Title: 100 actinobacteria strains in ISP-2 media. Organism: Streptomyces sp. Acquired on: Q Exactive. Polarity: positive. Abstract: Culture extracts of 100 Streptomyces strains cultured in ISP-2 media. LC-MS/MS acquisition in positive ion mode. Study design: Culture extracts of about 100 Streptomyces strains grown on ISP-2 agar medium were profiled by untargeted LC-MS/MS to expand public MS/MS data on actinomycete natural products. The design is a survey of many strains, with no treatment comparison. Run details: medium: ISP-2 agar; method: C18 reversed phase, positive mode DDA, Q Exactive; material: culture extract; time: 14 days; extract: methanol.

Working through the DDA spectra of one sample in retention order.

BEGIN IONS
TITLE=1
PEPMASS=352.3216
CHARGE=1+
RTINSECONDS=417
352.322 407 C22H42NO2+ precursor
335.314 138
334.311 999 C22H40NO+
318.288 42
317.304 88
317.284 246 C22H37O+
316.301 614 C22H38N+
126.092 261 C7H12NO+
124.112 32
123.081 49 C8H11O+
109.101 32
101.060 35
100.076 55 C5H10NO+
END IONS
Ion C22H42NO2+, likely [M+H]+ of C22H41NO2; structure open.

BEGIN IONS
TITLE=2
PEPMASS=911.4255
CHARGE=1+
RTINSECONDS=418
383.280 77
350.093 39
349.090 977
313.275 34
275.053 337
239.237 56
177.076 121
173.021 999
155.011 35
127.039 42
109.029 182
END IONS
Unknown.

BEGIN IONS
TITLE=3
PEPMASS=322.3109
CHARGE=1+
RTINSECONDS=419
322.311 999 C21H40NO+ precursor
306.288 58
305.285 386 C21H37O+
304.300 179 C21H38N+
137.096 15
124.112 147 C8H14N+
110.097 15 C7H12N+
109.101 14
100.076 43 C5H10NO+
END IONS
Ion formula C21H40NO+; adduct and structure open.

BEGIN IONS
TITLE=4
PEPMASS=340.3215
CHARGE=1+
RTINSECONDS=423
340.321 548 C21H42NO2+ precursor
323.314 150
322.311 999 C21H40NO+
305.284 181 C21H37O+
304.300 92 C21H38N+
124.112 42 C8H14N+
END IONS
Ion C21H42NO2+, likely [M+H]+ of C21H41NO2; structure open.
Ranked candidates for C21H41NO2 [M+H]+: CCCCCCCCCCCCC1CC(O)CC2(CCCCN2)O1 (in silico), p=10% | other, p=90%

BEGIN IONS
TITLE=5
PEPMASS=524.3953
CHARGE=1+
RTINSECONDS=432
524.396 753 C30H54NO6+ precursor
507.388 191
506.385 999 C30H52NO5+
488.375 142 C30H50NO4+
351.236 30
350.233 350 C20H32NO4+
336.218 78 C19H30NO4+
325.221 47
324.218 404 C18H30NO4+
310.202 150 C17H28NO4+
294.280 32
123.081 64 C8H11O+
122.097 38
113.060 43 C6H9O2+
101.060 32
END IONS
Best ion formula, uncertain: C30H54NO6+.

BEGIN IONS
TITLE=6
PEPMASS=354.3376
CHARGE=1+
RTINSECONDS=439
354.337 515 C22H44NO2+ precursor
337.330 133
336.327 999 C22H42NO+
319.300 179 C22H39O+
318.316 88 C22H40N+
124.113 39
END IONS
Ion C22H44NO2+, likely [M+H]+ of C22H43NO2; structure open.
Ranked candidates for C22H43NO2 [M+H]+: 4-[[(Z)-octadec-9-enyl]amino]butanoic acid, CCCCCCCCC=CCCCCCCCCNCCCC(=O)O, p=10% | other, p=90%

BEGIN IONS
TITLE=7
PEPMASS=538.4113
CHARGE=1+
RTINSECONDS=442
538.411 882 C31H56NO6+ precursor
521.404 186
520.401 999 C31H54NO5+
506.385 32
503.374 30
502.390 144 C31H52NO4+
351.237 43
350.233 501 C20H32NO4+
336.218 55 C19H30NO4+
325.221 51
324.218 556 C18H30NO4+
310.202 87 C17H28NO4+
123.081 39
123.042 38
122.096 43 C8H12N+
101.060 36
END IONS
Best ion formula, uncertain: C31H56NO6+.

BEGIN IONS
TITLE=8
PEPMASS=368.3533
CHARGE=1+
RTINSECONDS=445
368.353 509 C23H46NO2+ precursor
351.346 158
350.342 999 C23H44NO+
336.326 31
333.316 176 C23H41O+
332.332 82 C23H42N+
209.079 33
124.112 51 C8H14N+
END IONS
Ion C23H46NO2+, likely [M+H]+ of C23H45NO2; structure open.

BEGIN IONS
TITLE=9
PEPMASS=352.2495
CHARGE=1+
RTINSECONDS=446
352.249 813 C20H34NO4+ precursor
335.242 61
334.348 131
334.274 38
334.238 602 C20H32NO3+
306.243 97 C19H32NO2+
290.248 57 C19H32NO+
250.217 34
209.079 39
193.084 46
184.097 54 C9H14NO3+
181.084 53
168.102 91 C9H14NO2+
167.090 56
166.087 999 C9H12NO2+
165.079 35
138.092 285 C8H12NO+
137.096 40
135.117 33
131.070 35
124.076 43 C7H10NO+
123.117 38
123.081 138 C8H11O+
123.042 71
122.097 76 C8H12N+
121.101 66 C9H13+
115.076 34
113.060 49 C6H9O2+
111.081 40
110.060 76 C6H8NO+
109.102 87 C8H13+
109.065 40
101.060 48 C5H9O2+
END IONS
Best ion formula, uncertain: C20H34NO4+.

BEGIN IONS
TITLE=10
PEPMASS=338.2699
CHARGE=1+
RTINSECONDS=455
338.269 494 C20H36NO3+ precursor
321.316 31
321.262 90
320.259 999 C20H34NO2+
302.248 86 C20H32NO+
209.079 40
168.102 128 C9H14NO2+
166.087 188 C9H12NO2+
152.107 80 C9H14NO+
150.092 57 C9H12NO+
123.080 61 C8H11O+
121.101 36
109.101 47 C8H13+
END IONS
Ion C20H36NO3+, likely [M+H]+ of C20H35NO3; structure open.

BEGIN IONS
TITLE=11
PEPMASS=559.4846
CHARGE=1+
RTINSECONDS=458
559.484 999 C35H63N2O3+ precursor
542.479 24
541.474 137 C35H61N2O2+
541.432 5
540.461 16
539.456 15
431.364 12 C27H47N2O2+
417.348 28 C26H45N2O2+
403.333 21 C25H43N2O2+
217.170 5 C14H21N2+
123.081 15 C8H11O+
123.042 6
121.101 6 C9H13+
113.060 11 C6H9O2+
109.102 6 C8H13+
109.065 6 C7H9O+
101.060 6 C5H9O2+
END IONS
Best formula C35H62N2O3 as [M+H]+; not identified further.

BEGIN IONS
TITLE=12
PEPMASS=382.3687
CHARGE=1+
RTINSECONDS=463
382.369 422 C24H48NO2+ precursor
365.362 165
364.358 999 C24H46NO+
350.342 41 C23H44NO+
347.332 196 C24H43O+
346.347 88 C24H44N+
124.112 47 C8H14N+
END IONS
Ion C24H48NO2+, likely [M+H]+ of C24H47NO2; structure open.
